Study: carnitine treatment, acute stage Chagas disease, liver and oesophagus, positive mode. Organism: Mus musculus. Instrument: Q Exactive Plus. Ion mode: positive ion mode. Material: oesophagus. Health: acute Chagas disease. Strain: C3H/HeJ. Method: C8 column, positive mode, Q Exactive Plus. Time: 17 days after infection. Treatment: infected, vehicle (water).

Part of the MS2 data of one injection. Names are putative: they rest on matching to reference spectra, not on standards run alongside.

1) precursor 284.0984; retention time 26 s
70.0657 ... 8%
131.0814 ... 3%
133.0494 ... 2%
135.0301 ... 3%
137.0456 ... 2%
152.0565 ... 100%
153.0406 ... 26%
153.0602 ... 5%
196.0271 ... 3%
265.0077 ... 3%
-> Level 3: C10H13N5O5 | [M+H]+ | Guanosine or isomer | Nc1nc2c(ncn2C2OC(CO)C(O)C2O)c(=O)[nH]1 The isomer 9-pentofuranosyl-9H-purin-6-amine 1-oxide (N=c1c2ncn(C3OC(CO)C(O)C3O)c2ncn1O) fits about as well.
Peak assignments: 153.0406 C5H5N4O2+; 152.0565 C5H6N5O+; 135.0301 C5H3N4O+

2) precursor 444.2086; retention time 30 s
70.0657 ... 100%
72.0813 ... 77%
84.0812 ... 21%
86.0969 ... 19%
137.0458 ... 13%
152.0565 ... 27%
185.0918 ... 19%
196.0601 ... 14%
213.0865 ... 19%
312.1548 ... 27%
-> Likely formula C18H29N5O8 ([M+H]+, ion C18H30N5O8+).
Candidates for C18H29N5O8 [M+H]+, with the chance of each: CC(C)C(NC(=O)C1CCCN1C(=O)C(N)CC(=O)O)C(=O)NC(CC(N)=O)C(=O)O (in silico): 0.18; other: 0.82
Peak assignments: 312.1548 C14H22N3O5+; 213.0865 C9H13N2O4+; 196.0601 C9H10NO4+; 185.0918 C8H13N2O3+; 137.0458 C5H5N4O+; 86.0969 C5H12N+; 84.0812 C5H10N+; 72.0813 C4H10N+; 70.0657 C4H8N+

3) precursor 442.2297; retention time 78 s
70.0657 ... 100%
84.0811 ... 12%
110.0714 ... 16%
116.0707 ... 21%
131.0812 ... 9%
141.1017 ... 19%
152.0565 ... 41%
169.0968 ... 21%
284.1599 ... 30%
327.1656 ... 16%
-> Likely formula C19H31N5O7 ([M+H]+, ion C19H32N5O7+). Likely class: Polypeptides.
Candidates for C19H31N5O7 [M+H]+, with the chance of each: CC(NC(=O)C1CCCN1C(=O)C(C)NC(=O)C(N)CO)C(=O)N1CCCC1C(=O)O (in silico): 0.18; other: 0.82
Peak assignments: 327.1656 C14H23N4O5+; 284.1599 C13H22N3O4+; 169.0968 C8H13N2O2+; 141.1017 C7H13N2O+; 131.0812 C5H11N2O2+; 116.0707 C5H10NO2+; 110.0714 C5H8N3+; 84.0811 C5H10N+; 70.0657 C4H8N+

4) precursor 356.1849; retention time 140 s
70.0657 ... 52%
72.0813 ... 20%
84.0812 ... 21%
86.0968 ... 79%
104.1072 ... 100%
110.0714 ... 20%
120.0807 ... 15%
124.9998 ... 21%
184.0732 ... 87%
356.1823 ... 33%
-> Level 4: C21H26NO4+.
Peak assignments: 356.1823 C21H26NO4+ precursor; 184.0732 C9H12O4+•; 120.0807 C8H10N+; 104.1072 C5H14NO+; 86.0968 C5H12N+; 84.0812 C5H10N+; 72.0813 C4H10N+; 70.0657 C4H8N+

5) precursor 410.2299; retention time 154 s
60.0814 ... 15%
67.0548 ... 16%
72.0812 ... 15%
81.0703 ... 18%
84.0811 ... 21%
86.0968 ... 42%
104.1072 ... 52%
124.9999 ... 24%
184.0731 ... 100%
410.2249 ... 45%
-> [M+H]+ of LPC 10:1, C18H36NO7P (rule-based lipid annotation). The chain is known only by its carbons and double bonds.
Peak assignments: 184.0731 C5H15NO4P+; 124.9999 C2H6O4P+; 104.1072 C5H14NO+; 86.0968 C5H12N+; 84.0811 C5H10N+; 81.0703 C6H9+; 72.0812 C4H10N+; 67.0548 C5H7+; 60.0814 C3H10N+

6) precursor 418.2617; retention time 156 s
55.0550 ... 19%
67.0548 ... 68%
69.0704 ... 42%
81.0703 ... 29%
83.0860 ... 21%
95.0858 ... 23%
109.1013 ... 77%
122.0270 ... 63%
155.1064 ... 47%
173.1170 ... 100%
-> Likely formula C21H39NO5S ([M+H]+, ion C21H40NO5S+).
Peak assignments: 173.1170 C9H17O3+; 155.1064 C9H15O2+; 122.0270 C3H8NO2S+; 109.1013 C8H13+; 95.0858 C7H11+; 83.0860 C6H11+; 81.0703 C6H9+; 69.0704 C5H9+; 67.0548 C5H7+; 55.0550 C4H7+

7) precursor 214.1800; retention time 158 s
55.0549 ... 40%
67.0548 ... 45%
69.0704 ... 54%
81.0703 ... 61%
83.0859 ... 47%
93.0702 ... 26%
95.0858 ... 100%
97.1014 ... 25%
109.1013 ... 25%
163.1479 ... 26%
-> The ion is C12H24NO2+.
Peak assignments: 109.1013 C8H13+; 97.1014 C7H13+; 95.0858 C7H11+; 93.0702 C7H9+; 83.0859 C6H11+; 81.0703 C6H9+; 69.0704 C5H9+; 67.0548 C5H7+; 55.0549 C4H7+

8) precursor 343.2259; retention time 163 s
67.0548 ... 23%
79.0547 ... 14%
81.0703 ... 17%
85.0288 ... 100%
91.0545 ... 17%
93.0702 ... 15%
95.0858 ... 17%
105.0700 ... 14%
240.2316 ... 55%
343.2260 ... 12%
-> The ion is C22H31O3+.
Peak assignments: 343.2260 C22H31O3+ precursor; 105.0700 C8H9+; 95.0858 C7H11+; 93.0702 C7H9+; 91.0545 C7H7+; 85.0288 C4H5O2+; 81.0703 C6H9+; 79.0547 C6H7+; 67.0548 C5H7+
